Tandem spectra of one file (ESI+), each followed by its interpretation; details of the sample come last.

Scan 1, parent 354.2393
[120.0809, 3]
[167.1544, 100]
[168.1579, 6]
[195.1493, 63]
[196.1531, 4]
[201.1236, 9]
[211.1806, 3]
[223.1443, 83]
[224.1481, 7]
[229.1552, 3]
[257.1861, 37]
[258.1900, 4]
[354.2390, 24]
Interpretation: Likely formula C18H31N3O4 ([M+H]+, ion C18H32N3O4+). Likely class: Carboxylic acids and derivatives. Eluted at 3.0 min.
Annotated peaks: 167.1544 C10H19N2+; 195.1493 C11H19N2O+; 201.1236 C9H17N2O3+; 223.1443 C12H19N2O2+; 257.1861 C13H25N2O3+; 354.2390 C18H32N3O4+ (precursor)

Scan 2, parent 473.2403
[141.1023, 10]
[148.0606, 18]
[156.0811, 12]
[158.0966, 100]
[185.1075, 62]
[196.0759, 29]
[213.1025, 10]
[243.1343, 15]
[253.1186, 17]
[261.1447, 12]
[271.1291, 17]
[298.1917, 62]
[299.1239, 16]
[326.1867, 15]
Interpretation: Likely formula C24H32N4O6 ([M+H]+, ion C24H33N4O6+). Eluted at 3.0 min.
Annotated peaks: 141.1023 C7H13N2O+; 148.0606 C5H10NO4+; 156.0811 C11H10N+; 158.0966 C11H12N+; 185.1075 C12H13N2+; 196.0759 C13H10NO+; 213.1025 C13H13N2O+; 243.1343 C11H19N2O4+; 253.1186 C12H17N2O4+; 261.1447 C11H21N2O5+; 271.1291 C12H19N2O5+; 298.1917 C18H24N3O+; 299.1239 C13H19N2O6+; 326.1867 C19H24N3O2+

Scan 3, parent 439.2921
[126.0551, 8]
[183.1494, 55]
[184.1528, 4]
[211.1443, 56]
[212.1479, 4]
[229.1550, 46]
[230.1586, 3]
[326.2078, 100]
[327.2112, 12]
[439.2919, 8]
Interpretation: Likely formula C22H38N4O5 ([M+H]+, ion C22H39N4O5+). Likely class: Polypeptides. Eluted at 2.9 min.
Annotated peaks: 126.0551 C6H8NO2+; 183.1494 C10H19N2O+; 211.1443 C11H19N2O2+; 229.1550 C11H21N2O3+; 326.2078 C16H28N3O4+; 439.2919 C22H39N4O5+ (precursor)
Structure candidates for C22H38N4O5 [M+H]+, most likely first: CC(C)CC(N)C(=O)N1CCCC1C(=O)N1CCCC1C(=O)NC(CC(C)C)C(=O)O, p=0.09; CCC(C)C(N)C(=O)N1CCCC1C(=O)N1CCCC1C(=O)NC(CC(C)C)C(=O)O (in silico), p=0.07; CCC(C)C(NC(=O)C1CCCN1C(=O)C1CCCN1C(=O)C(N)CC(C)C)C(=O)O (in silico), p=0.04; CCC(C)C(N)C(=O)N1CCCC1C(=O)N1CCCC1C(=O)NC(C(=O)O)C(C)CC (in silico), p=0.04; not listed, p=0.76

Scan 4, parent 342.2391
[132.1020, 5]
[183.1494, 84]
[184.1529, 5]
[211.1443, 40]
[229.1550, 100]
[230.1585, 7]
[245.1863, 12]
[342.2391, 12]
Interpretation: [M+H]+ of C17H31N3O4: diprotin A, CCC(C)C(N)C(=O)N1CCCC1C(=O)NC(C(=O)O)C(C)CC, or an isomer much like it. Likely class: Carboxylic acids and derivatives. Eluted at 3.0 min.
Annotated peaks: 132.1020 C6H14NO2+; 183.1494 C10H19N2O+; 211.1443 C11H19N2O2+; 229.1550 C11H21N2O3+; 245.1863 C12H25N2O3+; 342.2391 C17H32N3O4+ (precursor)
Structure candidates for C17H31N3O4 [M+H]+, most likely first: diprotin A, CCC(C)C(N)C(=O)N1CCCC1C(=O)NC(C(=O)O)C(C)CC, p=0.19; Leu-Pro-Ile, CCC(C)C(NC(=O)C1CCCN1C(=O)C(N)CC(C)C)C(=O)O, p=0.07; Ile-Pro-Leu, CCC(C)C(N)C(=O)N1CCCC1C(=O)NC(CC(C)C)C(=O)O, p=0.06; Leu-Pro-Leu, CC(C)CC(N)C(=O)N1CCCC1C(=O)NC(CC(C)C)C(=O)O, p=0.05; not listed, p=0.63

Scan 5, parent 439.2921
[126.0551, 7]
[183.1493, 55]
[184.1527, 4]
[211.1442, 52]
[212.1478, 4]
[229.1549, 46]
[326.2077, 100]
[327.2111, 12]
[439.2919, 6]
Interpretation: Likely formula C22H38N4O5 ([M+H]+, ion C22H39N4O5+). Likely class: Polypeptides. Eluted at 2.9 min.
Annotated peaks: 126.0551 C6H8NO2+; 183.1493 C10H19N2O+; 211.1442 C11H19N2O2+; 229.1549 C11H21N2O3+; 326.2077 C16H28N3O4+; 439.2919 C22H39N4O5+ (precursor)
Structure candidates for C22H38N4O5 [M+H]+, most likely first: CC(C)CC(N)C(=O)N1CCCC1C(=O)N1CCCC1C(=O)NC(CC(C)C)C(=O)O, p=0.09; CCC(C)C(N)C(=O)N1CCCC1C(=O)N1CCCC1C(=O)NC(CC(C)C)C(=O)O (in silico), p=0.07; CCC(C)C(NC(=O)C1CCCN1C(=O)C1CCCN1C(=O)C(N)CC(C)C)C(=O)O (in silico), p=0.04; CCC(C)C(N)C(=O)N1CCCC1C(=O)N1CCCC1C(=O)NC(C(=O)O)C(C)CC (in silico), p=0.04; not listed, p=0.76

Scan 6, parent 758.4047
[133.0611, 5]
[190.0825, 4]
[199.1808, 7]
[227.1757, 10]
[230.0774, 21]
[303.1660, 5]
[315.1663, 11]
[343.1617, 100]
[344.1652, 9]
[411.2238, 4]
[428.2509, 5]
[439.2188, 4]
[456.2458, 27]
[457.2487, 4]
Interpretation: Not annotated. Eluted at 2.9 min.

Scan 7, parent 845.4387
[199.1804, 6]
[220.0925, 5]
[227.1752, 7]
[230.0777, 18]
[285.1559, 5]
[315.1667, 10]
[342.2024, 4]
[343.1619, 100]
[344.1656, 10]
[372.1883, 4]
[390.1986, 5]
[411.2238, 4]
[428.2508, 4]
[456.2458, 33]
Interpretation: Unassigned. Eluted at 2.9 min.

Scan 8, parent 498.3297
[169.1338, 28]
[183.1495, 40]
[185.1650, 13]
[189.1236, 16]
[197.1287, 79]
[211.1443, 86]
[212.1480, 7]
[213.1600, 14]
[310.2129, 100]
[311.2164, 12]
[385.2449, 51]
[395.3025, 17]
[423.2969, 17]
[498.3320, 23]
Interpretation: Likely formula C24H43N5O6 ([M+H]+, ion C24H44N5O6+). Likely class: Polypeptides. Eluted at 2.8 min.
Annotated peaks: 169.1338 C9H17N2O+; 183.1495 C10H19N2O+; 185.1650 C10H21N2O+; 189.1236 C8H17N2O3+; 197.1287 C10H17N2O2+; 211.1443 C11H19N2O2+; 213.1600 C11H21N2O2+; 310.2129 C16H28N3O3+; 385.2449 C18H33N4O5+; 395.3025 C21H39N4O3+; 423.2969 C22H39N4O4+; 498.3320 C24H44N5O6+ (precursor)

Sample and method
Organism: Pseudomonas sp. GM30
Mass spectrometer: Q Exactive
Sample metadata: strain: Pseudomonas sp. GM30; extract: methanol-water (1:1); medium: R2A; method: C18 reverse phase, positive mode, Q Exactive; material: culture supernatant
Dataset: Populus trees 153 microbial isolates
